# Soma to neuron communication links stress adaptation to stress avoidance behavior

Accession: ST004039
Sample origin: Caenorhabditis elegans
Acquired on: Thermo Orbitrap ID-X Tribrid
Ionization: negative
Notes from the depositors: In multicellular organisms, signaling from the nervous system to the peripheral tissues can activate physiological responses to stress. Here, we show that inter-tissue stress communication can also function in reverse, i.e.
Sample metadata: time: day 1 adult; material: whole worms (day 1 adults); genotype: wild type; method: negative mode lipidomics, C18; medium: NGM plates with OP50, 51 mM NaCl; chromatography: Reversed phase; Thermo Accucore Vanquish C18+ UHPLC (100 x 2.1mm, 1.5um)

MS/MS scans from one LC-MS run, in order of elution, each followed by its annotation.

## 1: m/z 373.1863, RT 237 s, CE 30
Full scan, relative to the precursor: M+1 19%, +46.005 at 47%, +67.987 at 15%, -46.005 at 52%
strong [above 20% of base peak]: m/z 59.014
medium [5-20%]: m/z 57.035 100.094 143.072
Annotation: The ion is C18H29O8-. Confidence 0.94.
Assigned peaks: 143.072: C7H11O3-; 59.014: C2H3O2-; 57.035: C3H5O-

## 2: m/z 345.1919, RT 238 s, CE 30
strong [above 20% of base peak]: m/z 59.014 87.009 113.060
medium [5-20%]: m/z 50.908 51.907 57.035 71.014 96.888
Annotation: The ion is C17H29O7-. Confidence 0.98.
Assigned peaks: 113.060: C6H9O2-; 87.009: C3H3O3-; 71.014: C3H3O2-; 59.014: C2H3O2-; 57.035: C3H5O-

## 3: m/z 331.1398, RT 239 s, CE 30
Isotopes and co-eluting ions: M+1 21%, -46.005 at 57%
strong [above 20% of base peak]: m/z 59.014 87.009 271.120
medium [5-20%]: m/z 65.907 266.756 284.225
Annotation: The ion is C15H23O8-. Confidence 0.99.
Assigned peaks: 87.009: C3H3O3-; 59.014: C2H3O2-

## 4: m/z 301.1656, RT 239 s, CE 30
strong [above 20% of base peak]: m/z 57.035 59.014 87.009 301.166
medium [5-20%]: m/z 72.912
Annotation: The ion is C15H25O6-. Confidence 0.99.
Assigned peaks: 301.166: C15H25O6- (precursor); 87.009: C3H3O3-; 59.014: C2H3O2-; 57.035: C3H5O-

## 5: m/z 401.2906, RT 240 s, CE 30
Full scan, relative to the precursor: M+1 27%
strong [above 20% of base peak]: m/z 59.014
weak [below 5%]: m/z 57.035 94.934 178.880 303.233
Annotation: The ion is C22H41O6-. Confidence 0.95.
Assigned peaks: 59.014: C2H3O2-

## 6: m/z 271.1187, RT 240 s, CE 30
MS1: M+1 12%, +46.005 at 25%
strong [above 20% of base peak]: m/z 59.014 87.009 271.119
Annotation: The ion is C13H19O6-. Confidence 0.98.
Assigned peaks: 271.119: C13H19O6- (precursor); 87.009: C3H3O3- (loss of C10H16O3); 59.014: C2H3O2-

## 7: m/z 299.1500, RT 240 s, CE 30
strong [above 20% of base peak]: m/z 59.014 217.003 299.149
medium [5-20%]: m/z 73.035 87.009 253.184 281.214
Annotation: The ion is C15H23O6-. This ion alone may not settle the call. Confidence 0.95.
Assigned peaks: 299.149: C15H23O6- (precursor); 87.009: C3H3O3-; 59.014: C2H3O2-

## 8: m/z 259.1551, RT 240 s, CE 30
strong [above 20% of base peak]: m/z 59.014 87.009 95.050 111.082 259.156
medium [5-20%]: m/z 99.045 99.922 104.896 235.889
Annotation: The ion is C13H23O5-. Confidence 1.00.
Assigned peaks: 259.156: C13H23O5- (precursor); 111.082: C7H11O- (loss of C6H12O4); 99.045: C5H7O2- (loss of C8H16O3); 95.050: C6H7O- (loss of C7H16O4); 87.009: C3H3O3- (loss of C10H20O2); 59.014: C2H3O2-

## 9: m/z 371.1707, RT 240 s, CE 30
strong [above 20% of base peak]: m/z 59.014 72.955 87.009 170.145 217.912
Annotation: The ion is C18H27O8-. Confidence 0.91.
Assigned peaks: 87.009: C3H3O3-; 59.014: C2H3O2-

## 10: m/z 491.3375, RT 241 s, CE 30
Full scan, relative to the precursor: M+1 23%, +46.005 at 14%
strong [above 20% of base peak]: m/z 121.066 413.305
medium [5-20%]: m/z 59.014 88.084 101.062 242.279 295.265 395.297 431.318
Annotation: Ion formula probably C29H47O6-. Confidence 0.69.
Assigned peaks: 431.318: C27H43O4- (loss of C2H4O2); 413.305: C27H41O3- (loss of C2H6O3); 395.297: C27H39O2- (loss of C2H8O4); 121.066: C8H9O-; 101.062: C5H9O2-; 59.014: C2H3O2-

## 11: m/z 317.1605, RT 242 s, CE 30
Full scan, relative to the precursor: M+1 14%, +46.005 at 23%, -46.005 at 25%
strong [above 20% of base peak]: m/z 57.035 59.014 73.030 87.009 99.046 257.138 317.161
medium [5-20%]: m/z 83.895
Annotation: The ion is C15H25O7-. Confidence 0.92.
Assigned peaks: 317.161: C15H25O7- (precursor); 99.046: C5H7O2-; 87.009: C3H3O3-; 73.030: C3H5O2-; 59.014: C2H3O2-; 57.035: C3H5O-

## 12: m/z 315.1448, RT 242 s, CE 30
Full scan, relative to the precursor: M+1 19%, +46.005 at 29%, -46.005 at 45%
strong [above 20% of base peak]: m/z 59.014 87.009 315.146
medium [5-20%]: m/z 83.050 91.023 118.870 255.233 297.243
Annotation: The ion is C15H23O7-. This ion alone may not settle the call. Confidence 0.95.
Assigned peaks: 315.146: C15H23O7- (precursor); 87.009: C3H3O3-; 83.050: C5H7O-; 59.014: C2H3O2-

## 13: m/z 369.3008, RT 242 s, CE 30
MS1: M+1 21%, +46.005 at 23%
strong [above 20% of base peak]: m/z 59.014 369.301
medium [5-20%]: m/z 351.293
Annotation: The ion is C22H41O4-. Confidence 0.99.
Chance of each structure for C22H42O4 [M-H]-: 18% Docosanedioate, O=C(O)CCCCCCCCCCCCCCCCCCCCC(=O)O; 82% none of these
Assigned peaks: 369.301: C22H41O4- (precursor); 59.014: C2H3O2-

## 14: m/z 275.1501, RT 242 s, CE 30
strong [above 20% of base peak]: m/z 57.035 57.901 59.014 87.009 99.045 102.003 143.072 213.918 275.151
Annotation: The ion is C13H23O6-. Confidence 0.99.
Assigned peaks: 275.151: C13H23O6- (precursor); 143.072: C7H11O3- (loss of C6H12O3); 99.045: C5H7O2- (loss of C8H16O4); 87.009: C3H3O3- (loss of C10H20O3); 59.014: C2H3O2-; 57.035: C3H5O-

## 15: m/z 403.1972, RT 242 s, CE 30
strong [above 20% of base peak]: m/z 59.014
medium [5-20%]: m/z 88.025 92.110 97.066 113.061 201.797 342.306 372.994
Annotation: The ion is C19H31O9-. Confidence 0.99.
Assigned peaks: 113.061: C6H9O2-; 97.066: C6H9O-; 59.014: C2H3O2-

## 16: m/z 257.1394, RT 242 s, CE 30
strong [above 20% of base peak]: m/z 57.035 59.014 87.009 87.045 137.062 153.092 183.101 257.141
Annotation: The ion is C13H21O5-. Confidence 1.00.
Assigned peaks: 257.141: C13H21O5- (precursor); 153.092: C9H13O2- (loss of C4H8O3); 87.045: C4H7O2- (loss of C9H14O3); 87.009: C3H3O3- (loss of C10H18O2); 59.014: C2H3O2- (loss of C11H18O3); 57.035: C3H5O-

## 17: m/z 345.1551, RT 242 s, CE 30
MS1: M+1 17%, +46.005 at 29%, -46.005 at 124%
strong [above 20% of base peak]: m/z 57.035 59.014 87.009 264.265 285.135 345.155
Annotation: The ion is C16H25O8-. Confidence 0.99.
Assigned peaks: 345.155: C16H25O8- (precursor); 285.135: C14H21O6- (loss of C2H4O2); 87.009: C3H3O3-; 59.014: C2H3O2-; 57.035: C3H5O-

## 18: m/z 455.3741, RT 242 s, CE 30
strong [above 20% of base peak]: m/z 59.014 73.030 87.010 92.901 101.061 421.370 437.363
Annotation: The ion is C27H51O5-. Confidence 0.97.
Assigned peaks: 437.363: C27H49O4- (loss of H2O); 101.061: C5H9O2-; 73.030: C3H5O2-; 59.014: C2H3O2-

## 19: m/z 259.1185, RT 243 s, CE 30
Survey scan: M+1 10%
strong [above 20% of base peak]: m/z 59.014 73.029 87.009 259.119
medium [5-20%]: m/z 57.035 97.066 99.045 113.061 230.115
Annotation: The ion is C12H19O6-. Confidence 1.00.
Assigned peaks: 259.119: C12H19O6- (precursor); 113.061: C6H9O2- (loss of C6H10O4); 99.045: C5H7O2- (loss of C7H12O4); 97.066: C6H9O- (loss of C6H10O5); 87.009: C3H3O3- (loss of C9H16O3); 73.029: C3H5O2- (loss of C9H14O4); 59.014: C2H3O2-; 57.035: C3H5O-

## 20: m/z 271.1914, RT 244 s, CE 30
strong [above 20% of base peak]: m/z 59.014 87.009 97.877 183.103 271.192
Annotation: The ion is C15H27O4-. Confidence 0.91.
Assigned peaks: 271.192: C15H27O4- (precursor); 183.103: C10H15O3- (loss of C5H12O); 87.009: C3H3O3- (loss of C12H24O); 59.014: C2H3O2-
